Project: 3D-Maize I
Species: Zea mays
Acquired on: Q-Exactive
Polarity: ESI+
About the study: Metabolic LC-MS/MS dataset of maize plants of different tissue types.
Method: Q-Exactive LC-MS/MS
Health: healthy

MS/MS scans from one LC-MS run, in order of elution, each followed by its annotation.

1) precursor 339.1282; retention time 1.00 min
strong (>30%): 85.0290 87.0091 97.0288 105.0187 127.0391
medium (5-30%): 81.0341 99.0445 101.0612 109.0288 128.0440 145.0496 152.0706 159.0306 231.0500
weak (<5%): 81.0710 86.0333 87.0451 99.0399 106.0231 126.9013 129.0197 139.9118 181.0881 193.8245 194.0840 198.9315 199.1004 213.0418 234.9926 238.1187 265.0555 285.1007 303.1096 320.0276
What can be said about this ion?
Likely formula C13H22O10 ([M+H]+, ion C13H23O10+). Confidence 0.99.
Peak formulas, by exact mass: 145.0496: C6H9O4+ | 127.0391: C6H7O3+ | 109.0288: C6H5O2+ | 105.0187: C3H5O4+ | 99.0445: C5H7O2+ | 97.0288: C5H5O2+ | 85.0290: C4H5O2+ | 81.0341: C5H5O+

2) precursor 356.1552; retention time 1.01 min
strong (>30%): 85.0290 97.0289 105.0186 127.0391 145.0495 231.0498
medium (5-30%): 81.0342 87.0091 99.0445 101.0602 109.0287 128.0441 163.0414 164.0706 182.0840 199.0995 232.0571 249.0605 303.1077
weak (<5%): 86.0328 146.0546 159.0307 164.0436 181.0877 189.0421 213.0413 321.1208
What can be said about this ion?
Likely formula C13H22O10 ([M+NH4]+, ion C13H26NO10+). Confidence 0.98.
Peak formulas, by exact mass: 303.1077: C13H19O8+ (2 H2O + NH3 lost) | 164.0706: C9H10NO2+ | 145.0495: C6H9O4+ | 127.0391: C6H7O3+ | 109.0287: C6H5O2+ | 105.0186: C3H5O4+ | 101.0602: C5H9O2+ | 99.0445: C5H7O2+ | 97.0289: C5H5O2+ | 85.0290: C4H5O2+ | 81.0342: C5H5O+

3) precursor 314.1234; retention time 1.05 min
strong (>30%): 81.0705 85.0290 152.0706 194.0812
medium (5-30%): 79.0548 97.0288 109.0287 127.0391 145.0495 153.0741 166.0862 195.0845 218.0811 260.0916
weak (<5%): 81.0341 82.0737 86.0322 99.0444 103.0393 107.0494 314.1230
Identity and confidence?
Composition C14H20NO7+; not identified further. Confidence 1.00.
Peak formulas, by exact mass: 314.1230: C14H20NO7+ precursor | 260.0916: C14H14NO4+ (3 H2O lost) | 218.0811: C12H12NO3+ (C2H8O4 lost) | 194.0812: C10H12NO3+ | 166.0862: C9H12NO2+ | 152.0706: C8H10NO2+ | 145.0495: C6H9O4+ | 127.0391: C6H7O3+ | 109.0287: C6H5O2+ | 97.0288: C5H5O2+ | 85.0290: C4H5O2+ | 81.0705: C6H9+ | 79.0548: C6H7+

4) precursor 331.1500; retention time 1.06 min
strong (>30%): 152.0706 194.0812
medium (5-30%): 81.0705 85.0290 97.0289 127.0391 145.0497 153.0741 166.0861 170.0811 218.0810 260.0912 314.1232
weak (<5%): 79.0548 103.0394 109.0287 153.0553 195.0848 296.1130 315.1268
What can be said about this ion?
Composition C14H23N2O7+; not identified further. Confidence 1.00.
Peak formulas, by exact mass: 314.1232: C14H20NO7+ (NH3 lost) | 260.0912: C14H14NO4+ (H9NO3 lost) | 218.0810: C12H12NO3+ | 194.0812: C10H12NO3+ | 170.0811: C8H12NO3+ | 166.0861: C9H12NO2+ | 152.0706: C8H10NO2+ | 145.0497: C6H9O4+ | 127.0391: C6H7O3+ | 109.0287: C6H5O2+ | 97.0289: C5H5O2+ | 85.0290: C4H5O2+ | 81.0705: C6H9+ | 79.0548: C6H7+

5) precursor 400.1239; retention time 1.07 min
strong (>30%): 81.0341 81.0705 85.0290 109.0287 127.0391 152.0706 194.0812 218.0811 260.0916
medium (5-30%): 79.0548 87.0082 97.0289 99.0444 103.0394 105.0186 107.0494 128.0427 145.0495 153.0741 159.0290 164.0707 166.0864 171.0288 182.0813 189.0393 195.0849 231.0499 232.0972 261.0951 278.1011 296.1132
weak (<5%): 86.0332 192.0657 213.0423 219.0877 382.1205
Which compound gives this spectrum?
Composition C17H22NO10+; not identified further. Confidence 0.98.
Peak formulas, by exact mass: 296.1132: C14H18NO6+ | 260.0916: C14H14NO4+ | 232.0972: C13H14NO3+ | 231.0499: C9H11O7+ | 219.0877: C9H15O6+ | 218.0811: C12H12NO3+ | 194.0812: C10H12NO3+ | 192.0657: C10H10NO3+ | 189.0393: C7H9O6+ | 182.0813: C9H12NO3+ | 171.0288: C7H7O5+ | 166.0864: C9H12NO2+ | 164.0707: C9H10NO2+ | 159.0290: C6H7O5+ | 152.0706: C8H10NO2+ | 145.0495: C6H9O4+ | 127.0391: C6H7O3+ | 109.0287: C6H5O2+ | 107.0494: C7H7O+ | 105.0186: C3H5O4+ | 103.0394: C4H7O3+ | 99.0444: C5H7O2+ | 97.0289: C5H5O2+ | 87.0082: C3H3O3+ | 85.0290: C4H5O2+ | 81.0705: C6H9+ | 81.0341: C5H5O+ | 79.0548: C6H7+

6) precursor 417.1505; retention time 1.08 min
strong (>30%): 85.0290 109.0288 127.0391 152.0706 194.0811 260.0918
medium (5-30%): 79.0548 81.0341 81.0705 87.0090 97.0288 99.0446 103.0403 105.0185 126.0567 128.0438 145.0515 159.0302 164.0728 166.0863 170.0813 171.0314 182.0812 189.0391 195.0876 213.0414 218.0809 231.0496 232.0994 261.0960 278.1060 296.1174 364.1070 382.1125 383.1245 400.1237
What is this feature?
Likely formula C17H21NO10 ([M+NH4]+, ion C17H25N2O10+). Confidence 0.95.
Ranked candidates for C17H21NO10 [M+NH4]+: O=C(O)CC(=O)OCC1OC(N2C(=O)C3CC=CCC3C2=O)C(O)C(O)C1O (in silico) 0.12 | none of these 0.88
Peak formulas, by exact mass: 400.1237: C17H22NO10+ (NH3 lost) | 382.1125: C17H20NO9+ (H2O + NH3 lost) | 260.0918: C14H14NO4+ | 231.0496: C9H11O7+ | 218.0809: C12H12NO3+ | 195.0876: C7H15O6+ | 194.0811: C10H12NO3+ | 189.0391: C7H9O6+ | 182.0812: C9H12NO3+ | 170.0813: C8H12NO3+ | 166.0863: C9H12NO2+ | 159.0302: C6H7O5+ | 152.0706: C8H10NO2+ | 127.0391: C6H7O3+ | 109.0288: C6H5O2+ | 105.0185: C3H5O4+ | 103.0403: C4H7O3+ | 99.0446: C5H7O2+ | 97.0288: C5H5O2+ | 85.0290: C4H5O2+ | 81.0705: C6H9+ | 81.0341: C5H5O+ | 79.0548: C6H7+

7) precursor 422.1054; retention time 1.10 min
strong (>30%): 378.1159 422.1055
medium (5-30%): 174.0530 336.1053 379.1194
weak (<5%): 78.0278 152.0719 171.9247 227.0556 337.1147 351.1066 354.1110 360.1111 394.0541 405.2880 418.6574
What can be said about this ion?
Likely formula C17H21NO10 ([M+Na]+, ion C17H21NNaO10+). Confidence 0.94.
Ranked candidates for C17H21NO10 [M+Na]+: CC(=O)Nc1ccc(OC2OC(COC(=O)CC(=O)O)C(O)C(O)C2O)cc1 (in silico) 0.07 | O=C(O)CC(=O)OCC1OC(Oc2cc3c(cc2O)NCC3)C(O)C(O)C1O (in silico) 0.03 | none of these 0.90
Peak formulas, by exact mass: 422.1055: C17H21NNaO10+ precursor | 378.1159: C16H21NNaO8+ (CO2 lost) | 336.1053: C14H19NNaO7+ (C3H2O3 lost) | 227.0556: C10H11O6+ | 174.0530: C8H9NNaO2+

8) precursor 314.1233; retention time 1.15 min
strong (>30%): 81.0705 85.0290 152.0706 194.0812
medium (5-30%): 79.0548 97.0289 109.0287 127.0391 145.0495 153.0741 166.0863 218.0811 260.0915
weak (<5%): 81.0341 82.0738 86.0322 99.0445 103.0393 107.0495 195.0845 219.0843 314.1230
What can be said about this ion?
Composition C14H20NO7+; not identified further. Confidence 1.00.
Peak formulas, by exact mass: 314.1230: C14H20NO7+ precursor | 260.0915: C14H14NO4+ (3 H2O lost) | 218.0811: C12H12NO3+ (C2H8O4 lost) | 194.0812: C10H12NO3+ | 166.0863: C9H12NO2+ | 152.0706: C8H10NO2+ | 145.0495: C6H9O4+ | 127.0391: C6H7O3+ | 109.0287: C6H5O2+ | 97.0289: C5H5O2+ | 85.0290: C4H5O2+ | 81.0705: C6H9+ | 79.0548: C6H7+

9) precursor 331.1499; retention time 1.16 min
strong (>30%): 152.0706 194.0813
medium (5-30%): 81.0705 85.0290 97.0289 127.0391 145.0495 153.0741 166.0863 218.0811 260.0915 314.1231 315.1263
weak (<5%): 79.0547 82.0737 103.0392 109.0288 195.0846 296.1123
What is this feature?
Likely formula C14H19NO7 ([M+NH4]+, ion C14H23N2O7+). Confidence 0.97.
Ranked candidates for C14H19NO7 [M+NH4]+: O=C1C2CC=CCC2C(=O)N1C1OC(CO)C(O)C(O)C1O (in silico) 0.21 | none of these 0.79
Peak formulas, by exact mass: 314.1231: C14H20NO7+ (NH3 lost) | 260.0915: C14H14NO4+ (H9NO3 lost) | 218.0811: C12H12NO3+ | 194.0813: C10H12NO3+ | 166.0863: C9H12NO2+ | 152.0706: C8H10NO2+ | 145.0495: C6H9O4+ | 127.0391: C6H7O3+ | 109.0288: C6H5O2+ | 97.0289: C5H5O2+ | 85.0290: C4H5O2+ | 81.0705: C6H9+

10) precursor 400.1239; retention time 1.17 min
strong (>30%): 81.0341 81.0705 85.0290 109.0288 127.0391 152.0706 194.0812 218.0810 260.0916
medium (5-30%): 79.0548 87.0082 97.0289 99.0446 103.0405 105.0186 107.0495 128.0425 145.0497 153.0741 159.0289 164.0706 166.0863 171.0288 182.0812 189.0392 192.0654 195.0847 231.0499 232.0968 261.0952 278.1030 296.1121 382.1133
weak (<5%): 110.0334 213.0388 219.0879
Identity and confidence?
Composition C17H22NO10+; not identified further. Confidence 0.98.
Peak formulas, by exact mass: 382.1133: C17H20NO9+ (H2O lost) | 278.1030: C14H16NO5+ | 260.0916: C14H14NO4+ | 232.0968: C13H14NO3+ | 231.0499: C9H11O7+ | 219.0879: C9H15O6+ | 218.0810: C12H12NO3+ | 194.0812: C10H12NO3+ | 192.0654: C10H10NO3+ | 189.0392: C7H9O6+ | 182.0812: C9H12NO3+ | 171.0288: C7H7O5+ | 166.0863: C9H12NO2+ | 164.0706: C9H10NO2+ | 159.0289: C6H7O5+ | 152.0706: C8H10NO2+ | 145.0497: C6H9O4+ | 127.0391: C6H7O3+ | 109.0288: C6H5O2+ | 107.0495: C7H7O+ | 105.0186: C3H5O4+ | 99.0446: C5H7O2+ | 97.0289: C5H5O2+ | 87.0082: C3H3O3+ | 85.0290: C4H5O2+ | 81.0705: C6H9+ | 81.0341: C5H5O+ | 79.0548: C6H7+

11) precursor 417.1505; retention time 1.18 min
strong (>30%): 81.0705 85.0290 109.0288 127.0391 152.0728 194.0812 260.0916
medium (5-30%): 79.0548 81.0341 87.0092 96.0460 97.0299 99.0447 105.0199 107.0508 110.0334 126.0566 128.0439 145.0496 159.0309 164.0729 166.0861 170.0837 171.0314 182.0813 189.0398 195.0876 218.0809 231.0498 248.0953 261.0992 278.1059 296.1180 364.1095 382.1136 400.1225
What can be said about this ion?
Likely formula C17H21NO10 ([M+NH4]+, ion C17H25N2O10+). Confidence 0.95.
Ranked candidates for C17H21NO10 [M+NH4]+: O=C(O)CC(=O)OCC1OC(N2C(=O)C3CC=CCC3C2=O)C(O)C(O)C1O (in silico) 0.12 | none of these 0.88
Peak formulas, by exact mass: 382.1136: C17H20NO9+ (H2O + NH3 lost) | 261.0992: C14H15NO4+• | 260.0916: C14H14NO4+ | 231.0498: C9H11O7+ | 218.0809: C12H12NO3+ | 195.0876: C7H15O6+ | 194.0812: C10H12NO3+ | 189.0398: C7H9O6+ | 182.0813: C9H12NO3+ | 170.0837: C11H10N2+• | 166.0861: C9H12NO2+ | 145.0496: C6H9O4+ | 127.0391: C6H7O3+ | 109.0288: C6H5O2+ | 99.0447: C5H7O2+ | 85.0290: C4H5O2+ | 81.0705: C6H9+ | 81.0341: C5H5O+ | 79.0548: C6H7+

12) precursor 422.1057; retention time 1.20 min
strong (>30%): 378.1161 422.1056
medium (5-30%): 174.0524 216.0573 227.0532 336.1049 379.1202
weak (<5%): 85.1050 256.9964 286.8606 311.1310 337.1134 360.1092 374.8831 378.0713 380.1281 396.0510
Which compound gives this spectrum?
Likely formula C17H21NO10 ([M+Na]+, ion C17H21NNaO10+). Confidence 0.93.
Ranked candidates for C17H21NO10 [M+Na]+: CC(=O)Nc1ccc(OC2OC(COC(=O)CC(=O)O)C(O)C(O)C2O)cc1 (in silico) 0.07 | O=C(O)CC(=O)OCC1OC(Oc2cc3c(cc2O)NCC3)C(O)C(O)C1O (in silico) 0.03 | none of these 0.90
Peak formulas, by exact mass: 422.1056: C17H21NNaO10+ precursor | 378.1161: C16H21NNaO8+ (CO2 lost) | 336.1049: C14H19NNaO7+ (C3H2O3 lost) | 227.0532: C8H12NaO6+ | 174.0524: C8H9NNaO2+

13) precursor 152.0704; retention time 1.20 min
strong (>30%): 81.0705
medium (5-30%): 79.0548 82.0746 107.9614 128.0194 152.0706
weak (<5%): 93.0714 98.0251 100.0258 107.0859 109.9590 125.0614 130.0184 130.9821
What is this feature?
Composition C8H10NO2+; not identified further. Confidence 0.99.
Peak formulas, by exact mass: 152.0706: C8H10NO2+ precursor | 81.0705: C6H9+ (C2HNO2 lost) | 79.0548: C6H7+ (C2H3NO2 lost)

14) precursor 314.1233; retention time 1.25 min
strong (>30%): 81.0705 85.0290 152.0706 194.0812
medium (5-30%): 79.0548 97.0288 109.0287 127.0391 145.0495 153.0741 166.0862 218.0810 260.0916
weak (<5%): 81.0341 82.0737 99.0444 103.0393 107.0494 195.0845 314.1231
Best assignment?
Composition C14H20NO7+; not identified further. Confidence 1.00.
Peak formulas, by exact mass: 314.1231: C14H20NO7+ precursor | 260.0916: C14H14NO4+ (3 H2O lost) | 218.0810: C12H12NO3+ (C2H8O4 lost) | 194.0812: C10H12NO3+ | 166.0862: C9H12NO2+ | 152.0706: C8H10NO2+ | 145.0495: C6H9O4+ | 127.0391: C6H7O3+ | 109.0287: C6H5O2+ | 97.0288: C5H5O2+ | 85.0290: C4H5O2+ | 81.0705: C6H9+ | 79.0548: C6H7+

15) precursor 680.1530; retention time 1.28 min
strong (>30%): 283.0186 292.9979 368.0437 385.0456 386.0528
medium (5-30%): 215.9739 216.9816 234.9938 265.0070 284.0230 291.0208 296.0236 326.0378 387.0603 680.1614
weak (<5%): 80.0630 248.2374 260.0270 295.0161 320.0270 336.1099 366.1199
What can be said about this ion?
Unassigned.

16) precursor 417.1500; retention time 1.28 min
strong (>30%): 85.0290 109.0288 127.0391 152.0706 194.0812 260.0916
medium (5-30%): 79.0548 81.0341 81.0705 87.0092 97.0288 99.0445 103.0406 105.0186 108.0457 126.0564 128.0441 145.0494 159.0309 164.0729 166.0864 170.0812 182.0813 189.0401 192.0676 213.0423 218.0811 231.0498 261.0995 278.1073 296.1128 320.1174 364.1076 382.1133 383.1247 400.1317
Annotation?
Likely formula C17H21NO10 ([M+NH4]+, ion C17H25N2O10+). Confidence 0.95.
Ranked candidates for C17H21NO10 [M+NH4]+: O=C(O)CC(=O)OCC1OC(N2C(=O)C3CC=CCC3C2=O)C(O)C(O)C1O (in silico) 0.12 | none of these 0.88
Peak formulas, by exact mass: 382.1133: C17H20NO9+ (H2O + NH3 lost) | 296.1128: C14H18NO6+ | 260.0916: C14H14NO4+ | 231.0498: C9H11O7+ | 218.0811: C12H12NO3+ | 194.0812: C10H12NO3+ | 189.0401: C7H9O6+ | 182.0813: C9H12NO3+ | 170.0812: C8H12NO3+ | 166.0864: C9H12NO2+ | 152.0706: C8H10NO2+ | 145.0494: C6H9O4+ | 127.0391: C6H7O3+ | 109.0288: C6H5O2+ | 108.0457: C6H6NO+ | 105.0186: C3H5O4+ | 99.0445: C5H7O2+ | 97.0288: C5H5O2+ | 85.0290: C4H5O2+ | 81.0705: C6H9+ | 81.0341: C5H5O+ | 79.0548: C6H7+

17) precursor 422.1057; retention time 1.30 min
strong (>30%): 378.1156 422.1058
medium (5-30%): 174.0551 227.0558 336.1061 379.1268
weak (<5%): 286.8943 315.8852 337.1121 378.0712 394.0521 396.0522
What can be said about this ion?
Likely formula C17H21NO10 ([M+Na]+, ion C17H21NNaO10+). Confidence 0.95.
Ranked candidates for C17H21NO10 [M+Na]+: CC(=O)Nc1ccc(OC2OC(COC(=O)CC(=O)O)C(O)C(O)C2O)cc1 (in silico) 0.07 | O=C(O)CC(=O)OCC1OC(Oc2cc3c(cc2O)NCC3)C(O)C(O)C1O (in silico) 0.03 | none of these 0.90
Peak formulas, by exact mass: 422.1058: C17H21NNaO10+ precursor | 378.1156: C16H21NNaO8+ (CO2 lost) | 336.1061: C14H19NNaO7+ (C3H2O3 lost) | 227.0558: C10H11O6+ | 174.0551: C10H8NO2+

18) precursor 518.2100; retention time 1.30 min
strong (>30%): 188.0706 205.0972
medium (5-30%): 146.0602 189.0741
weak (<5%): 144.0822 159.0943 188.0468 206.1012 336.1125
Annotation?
Unknown.
